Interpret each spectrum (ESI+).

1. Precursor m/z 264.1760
118.0664/0.05
123.0769/0.04
172.1113/0.19 "C12H14N+ (loss of C7H8)"
186.1335/0.07
187.1352/0.10 "C13H17N+•"
219.1148/0.04
234.1288/0.66 "C17H16N+ (loss of C2H6)"
235.1297/0.12
248.1424/0.04 "C18H18N+ (loss of CH4)"
249.1515/0.36 "C18H19N+•"
264.1747/1.00 "C19H22N+ precursor"
Interpretation: Composition C19H22N+; not identified further. Observed at 4.1 min.

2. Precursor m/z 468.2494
285.1595/0.17 "C17H21N2O2+"
343.1656/0.19 "C19H23N2O4+"
344.1735/1.00 "C19H24N2O4+•"
345.1764/0.21
468.2495/0.08 "C26H34N3O5+ precursor"
Interpretation: Composition C26H34N3O5+; not identified further. May be an in-source fragment. Observed at 3.9 min.

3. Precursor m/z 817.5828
337.2532/0.05 "C24H33O+"
355.2636/1.00 "C24H35O2+"
356.2677/0.28
373.2747/0.40 "C24H37O3+"
374.2780/0.10
Interpretation: Composition C48H81O10+; not identified further. Likely class: Steroids and steroid derivatives. Observed at 4.6 min.
Possible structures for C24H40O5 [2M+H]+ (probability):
cholic acid, CC(CCC(=O)O)C1CCC2C3C(O)CC4CC(O)CCC4(C)C3CC(O)C12C: 0.30
something else: 0.70

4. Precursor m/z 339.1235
117.0329/0.10 "C8H5O+"
119.0484/0.16 "C8H7O+"
145.0284/0.83 "C9H5O2+"
146.0309/0.07
147.0439/0.88 "C9H7O2+ coumaroyl acylium"
148.0468/0.08
149.0603/0.14 "C9H9O2+"
177.0547/1.00 "C10H9O3+ feruloyl acylium"
178.0586/0.11
223.0758/0.04 "C15H11O2+"
255.1002/0.06
Interpretation: [M+H]+ of Demethoxycurcumin (C20H18O5); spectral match. COc1cc(C=CC(=O)CC(=O)C=Cc2ccc(O)cc2)ccc1O. Observed at 4.6 min.

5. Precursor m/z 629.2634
122.0711/0.77 "C6H8N3+"
123.0771/0.08
139.0978/0.06 "C6H11N4+"
237.0590/0.06
287.1148/0.05
447.1692/0.06
593.2445/0.05 "C32H30FN8O3+ (loss of 2 H2O)"
611.2513/0.11 "C32H32FN8O4+ (loss of H2O)"
612.2612/0.05
627.2486/0.17
629.2643/1.00 "C32H34FN8O5+ precursor"
Interpretation: Level 4: C32H33FN8O5 | [M+H]+. Observed at 3.1 min.

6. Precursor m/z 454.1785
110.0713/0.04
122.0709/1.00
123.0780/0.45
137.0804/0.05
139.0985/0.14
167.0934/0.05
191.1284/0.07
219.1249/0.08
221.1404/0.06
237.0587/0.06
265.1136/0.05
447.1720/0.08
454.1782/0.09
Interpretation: Unassigned. Observed at 2.8 min.

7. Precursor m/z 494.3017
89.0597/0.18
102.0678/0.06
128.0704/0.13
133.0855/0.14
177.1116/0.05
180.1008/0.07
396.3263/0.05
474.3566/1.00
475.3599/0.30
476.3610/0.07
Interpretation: No annotation. Observed at 4.0 min.

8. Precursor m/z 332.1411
105.0332/0.06 "C7H5O+"
121.0636/0.05
149.0599/0.29
189.0462/0.05 "C10H6FN2O+"
191.0623/0.09 "C10H8FN2O+"
203.0618/0.19 "C11H8FN2O+"
204.0688/0.18
205.0764/0.19
219.0940/0.04
231.0561/0.17 "C12H8FN2O2+"
231.0938/0.17 "C13H12FN2O+"
245.1093/1.00 "C14H14FN2O+ (loss of C3H5NO2)"
246.1113/0.17
268.1442/0.10 "C16H18N3O+ (loss of CHFO2)"
286.1382/0.05
288.1518/0.73 "C16H19FN3O+ (loss of CO2)"
289.1542/0.17
314.1301/0.25 "C17H17FN3O2+ (loss of H2O)"
332.1411/0.58 "C17H19FN3O3+ precursor"
Interpretation: Likely formula C17H18FN3O3 ([M+H]+, ion C17H19FN3O3+). Likely class: Quinolines and derivatives. Observed at 3.0 min.

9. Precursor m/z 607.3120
180.1023/0.06 "C10H14NO2+"
344.1504/0.05 "C19H22NO5+"
358.1528/0.16 "C19H22N2O5+•"
359.1603/1.00 "C19H23N2O5+"
360.1628/0.22
361.1696/0.05
464.2169/0.09 "C26H30N3O5+"
465.2242/0.11 "C26H31N3O5+•"
466.2317/0.13 "C26H32N3O5+"
482.2295/0.16 "C26H32N3O6+"
483.2337/0.11
589.3022/0.05 "C33H41N4O6+ (loss of H2O)"
Interpretation: Likely formula C33H42N4O7 ([M+H]+, ion C33H43N4O7+). Observed at 4.0 min.

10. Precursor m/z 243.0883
103.0542/0.06 "C8H7+"
118.0654/0.06 "C8H8N+"
130.0651/0.12 "C9H8N+"
145.0760/0.21 "C9H9N2+ (loss of C3H2N2O2)"
157.0657/0.05
170.0719/0.27 "C10H8N3+ (loss of C2H3NO2)"
172.0871/1.00 "C10H10N3+ (loss of C2HNO2)"
173.0905/0.10
190.0976/0.04
198.0663/0.81 "C11H8N3O+ (loss of CH3NO)"
199.0694/0.09
200.0817/0.13 "C11H10N3O+ (loss of HNCO)"
216.0772/0.62 "C11H10N3O2+ (loss of HCN)"
217.0798/0.07
243.0881/0.51 "C12H11N4O2+ precursor"
Interpretation: lumichrome, C12H10N4O2, [M+H]+, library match (level 2). SMILES Cc1cc2nc3[nH]c(=O)[nH]c(=O)c3nc2cc1C. Observed at 3.6 min.

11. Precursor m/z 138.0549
78.0338/0.38 "C5H4N+ (loss of C2H4O2)"
79.0412/0.12 "C5H5N+•"
80.0489/0.05 "C5H6N+ (loss of C2H2O2)"
93.0567/0.02
95.0355/0.02
96.0439/0.26 "C5H6NO+ (loss of C2H2O)"
97.0488/0.02
106.0293/0.02 "C6H4NO+ (loss of CH4O)"
108.0436/0.12 "C6H6NO+ (loss of CH2O)"
110.0591/0.02 "C6H8NO+ (loss of CO)"
111.0311/0.41 "C5H5NO2+•"
112.0337/0.03
124.0393/0.10 "C6H6NO2+ (loss of CH2)"
138.0547/1.00 "C7H8NO2+ precursor"
Interpretation: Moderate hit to Methyl nicotinate, COC(=O)c1cccnc1; C7H7NO2 as [M+H]+. The formula is firmer than the structure. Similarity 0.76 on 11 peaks. Observed at 1.3 min.

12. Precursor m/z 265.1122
81.0431/0.09
120.0787/0.06
122.0708/1.00 "C6H8N3+"
123.0761/0.15
144.0475/0.37 "C6H10NOS+"
188.0713/0.05
Interpretation: Composition C12H17N4OS+; not identified further. Observed at 1.2 min.

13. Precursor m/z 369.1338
117.0332/0.14 "C8H5O+"
145.0283/0.69 "C9H5O2+"
146.0319/0.07
149.0597/0.11 "C9H9O2+"
161.0601/0.05 "C10H9O2+"
177.0548/1.00 "C10H9O3+ feruloyl acylium"
178.0581/0.09
253.0874/0.04
Interpretation: Level 2: curcumin | C21H20O6 | [M+H]+ | COc1cc(C=CC(=O)CC(=O)C=Cc2ccc(O)c(OC)c2)ccc1O. Observed at 4.7 min.

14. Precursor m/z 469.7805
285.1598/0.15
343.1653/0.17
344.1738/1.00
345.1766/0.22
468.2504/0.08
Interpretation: Unassigned. Observed at 3.9 min.

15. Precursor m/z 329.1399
103.0532/0.16
105.0344/0.05 "C7H5O+"
117.0695/0.11 "C9H9+"
121.0647/0.24 "C8H9O+"
123.0439/0.65 "C7H7O2+"
131.0490/0.31 "C9H7O+"
132.0530/0.04
145.0649/0.56 "C10H9O+"
146.0674/0.12
149.0594/0.63 "C9H9O2+"
150.0629/0.05
163.0756/1.00 "C10H11O2+"
164.0794/0.14
Interpretation: Composition C19H21O5+; not identified further. Observed at 3.6 min.
Possible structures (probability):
1,7-bis(3,4-dihydroxyphenyl)-6-hydroxyheptan-3-one, O=C(CCc1ccc(O)c(O)c1)CCC(O)Cc1ccc(O)c(O)c1 as [M+H-H2O]+: 0.29
Hirsutanonol, O=C(CCc1ccc(O)c(O)c1)CC(O)CCc1ccc(O)c(O)c1 as [M+H-H2O]+: 0.10
hirsutanone, O=C(C=CCCc1ccc(O)c(O)c1)CCc1ccc(O)c(O)c1 as [M+H]+: 0.05
something else: 0.56

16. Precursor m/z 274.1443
105.0697/0.08 "C8H9+"
115.0543/0.23 "C9H7+"
123.0442/0.30 "C7H7O2+"
133.0651/0.18 "C9H9O+"
143.0490/0.20 "C10H7O+"
147.0440/0.25 "C9H7O2+"
151.0992/0.08
152.1066/0.08 "C9H14NO+"
161.0599/0.26 "C10H9O2+"
171.0444/0.18 "C11H7O2+"
186.1285/0.08 "C13H16N+ (loss of C3H4O3)"
189.0551/1.00 "C11H9O3+ (loss of C5H11N)"
190.0577/0.12
234.1284/0.41
249.1505/0.10
274.1443/0.17 "C16H20NO3+ precursor"
Interpretation: Composition C16H20NO3+; not identified further. Observed at 4.4 min.

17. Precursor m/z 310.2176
91.0539/0.14 "C7H7+"
105.0334/1.00 "C7H5O+"
105.0695/0.12 "C8H9+"
106.0368/0.08
117.0699/0.19 "C9H9+"
129.0699/0.08 "C10H9+"
159.1171/0.11 "C12H15+"
167.0862/0.07 "C13H11+"
187.1122/0.05 "C13H15O+"
195.1175/0.26 "C15H15+"
196.1196/0.04
204.0940/0.10
205.1009/0.09
218.1098/0.11
219.1169/0.37
220.1197/0.06
223.1125/0.40 "C16H15O+ (loss of C5H13N)"
224.1168/0.07
236.1209/0.04
247.1489/0.10 "C19H19+ (loss of C2H9NO)"
265.1591/0.61 "C19H21O+ (loss of C2H7N)"
266.1634/0.10
Interpretation: Composition C21H28NO+; not identified further. Observed at 4.6 min.

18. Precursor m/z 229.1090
118.0656/0.07 "C8H8N+"
132.0797/0.04
157.0766/0.11 "C10H9N2+ (loss of C2H4N2O)"
159.0919/0.52 "C10H11N2+ (loss of C2H2N2O)"
160.0946/0.05
171.0803/0.14
174.1036/0.07
175.0874/0.05 "C10H11N2O+ (loss of C2H2N2)"
186.1030/1.00 "C11H12N3+ (loss of HNCO)"
187.1064/0.10
201.1138/0.14 "C11H13N4+ (loss of CO)"
229.1087/0.34 "C12H13N4O+ precursor"
Interpretation: Composition C12H13N4O+; not identified further. Observed at 3.9 min.

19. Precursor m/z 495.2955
84.0795/0.02
86.0984/0.02
100.0755/0.04 "C5H10NO+"
106.0276/0.04 "C4H2N4+•"
112.1125/0.04 "C7H14N+"
120.0824/0.02
124.0393/0.11 "C6H6NO2+"
129.1393/0.06 "C7H17N2+"
130.0909/0.02
136.0746/0.02
155.1174/0.05 "C8H15N2O+"
171.1464/0.02
225.0914/0.07 "C15H13O2+"
271.1002/0.03 "C19H13NO+•"
350.1781/0.07 "C25H22N2+•"
373.1013/0.05
374.1078/0.03
421.2137/0.12 "C25H29N2O4+ (loss of C3H10N2)"
422.2096/0.03 "C24H28N3O4+ (loss of C4H11N)"
438.2409/0.02
452.2542/0.08 "C26H34N3O4+ (loss of C2H5N)"
453.2570/0.04
466.2698/0.26 "C27H36N3O4+ (loss of CH3N)"
467.2728/0.08
478.2719/0.07 "C28H36N3O4+ (loss of NH3)"
479.2701/0.04
493.2276/0.06
495.2975/1.00 "C28H39N4O4+ precursor"
Interpretation: Likely formula C28H38N4O4 ([M+H]+, ion C28H39N4O4+). Observed at 2.9 min.
Possible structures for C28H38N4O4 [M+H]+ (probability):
O=C1CC2NCCCNCCCCN(CCCN1)C(=O)CCc1ccc(O)c(c1)Oc1ccc2cc1 (in silico): 0.08
O=C1CC2NCCCNCCCCN(CCCN1)C(=O)C(Cc1ccc(O)cc1)c1cc2ccc1O (in silico): 0.03
something else: 0.89

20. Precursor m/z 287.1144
145.0756/0.08 "C9H9N2+"
157.0745/0.04
158.0837/0.07
170.0720/0.04 "C10H8N3+"
172.0872/1.00 "C10H10N3+"
173.1071/0.61 "C11H13N2+"
174.1103/0.08
189.1024/0.07 "C11H13N2O+ (loss of C3H2N2O2)"
190.0982/0.07 "C10H12N3O+ (loss of C4H3NO2)"
198.0665/0.29 "C11H8N3O+ (loss of C3H7NO2)"
198.1030/0.11 "C12H12N3+ (loss of C2H3NO3)"
200.0820/0.17 "C11H10N3O+ (loss of C3H5NO2)"
216.0772/0.41 "C11H10N3O2+ (loss of C3H5NO)"
216.1137/0.17 "C12H14N3O+ (loss of C2HNO2)"
217.0799/0.05
243.0883/1.00 "C12H11N4O2+ (loss of C2H4O)"
244.1063/0.28
245.1116/0.04
269.1035/0.06 "C14H13N4O2+ (loss of H2O)"
287.1146/0.79 "C14H15N4O3+ precursor"
Interpretation: Composition C14H15N4O3+; not identified further. Observed at 3.0 min.

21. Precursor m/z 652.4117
87.0439/0.07 "C4H7O2+"
89.0599/0.55 "C4H9O2+"
131.0706/0.06 "C6H11O3+"
133.0860/1.00 "C6H13O3+"
134.0889/0.08
175.0965/0.05 "C8H15O4+"
177.1124/0.42 "C8H17O4+"
178.1153/0.05
221.1390/0.10 "C10H21O5+"
337.1064/0.04
635.3860/0.19 "C28H59O15+ (loss of NH3)"
636.3907/0.05
652.4116/0.10 "C28H62NO15+ precursor"
Interpretation: Tentative: HO-PEG14-OH (C28H58O15, [M+NH4]+), OCCOCCOCCOCCOCCOCCOCCOCCOCCOCCOCCOCCOCCOCCO, or a close isomer. Observed at 3.5 min.

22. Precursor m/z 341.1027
105.0335/0.10 "C7H5O+"
120.0821/0.05
123.0434/1.00 "C7H7O2+"
124.0481/0.08
131.0505/0.09
135.0435/0.05 "C8H7O2+"
137.0592/0.05 "C8H9O2+"
149.0592/0.11 "C9H9O2+"
151.0391/0.10 "C8H7O3+"
163.0395/0.06 "C9H7O3+"
163.0765/0.05
165.0552/0.22 "C9H9O3+"
177.0549/0.12 "C10H9O3+"
182.0520/0.06
203.0868/0.08
231.0801/0.07 "C17H11O+"
235.0774/0.09
243.0625/0.05
249.0902/0.13 "C17H13O2+ (loss of C2H4O4)"
253.0839/0.07
259.0745/0.05 "C18H11O2+ (loss of CH6O4)"
263.0703/0.11 "C17H11O3+ (loss of C2H6O3)"
271.1017/0.05
277.0865/0.28 "C18H13O3+ (loss of CH2O2 + H2O)"
280.0688/0.05
281.0818/0.15 "C17H13O4+ (loss of C2H4O2)"
295.0960/0.17 "C18H15O4+ (loss of CH2O2)"
323.0936/0.10
Interpretation: Composition C19H17O6+; not identified further. Observed at 3.3 min.

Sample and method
Source: Homo sapiens
Mass spectrometer: maXis
Preparation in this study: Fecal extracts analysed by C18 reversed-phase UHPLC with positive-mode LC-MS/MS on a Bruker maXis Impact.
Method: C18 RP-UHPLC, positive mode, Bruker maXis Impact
Time: baseline
Treatment: baseline before ketone supplementation
Material: feces
Project: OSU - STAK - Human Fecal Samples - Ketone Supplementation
Keywords: fecal, ketone, human
MassIVE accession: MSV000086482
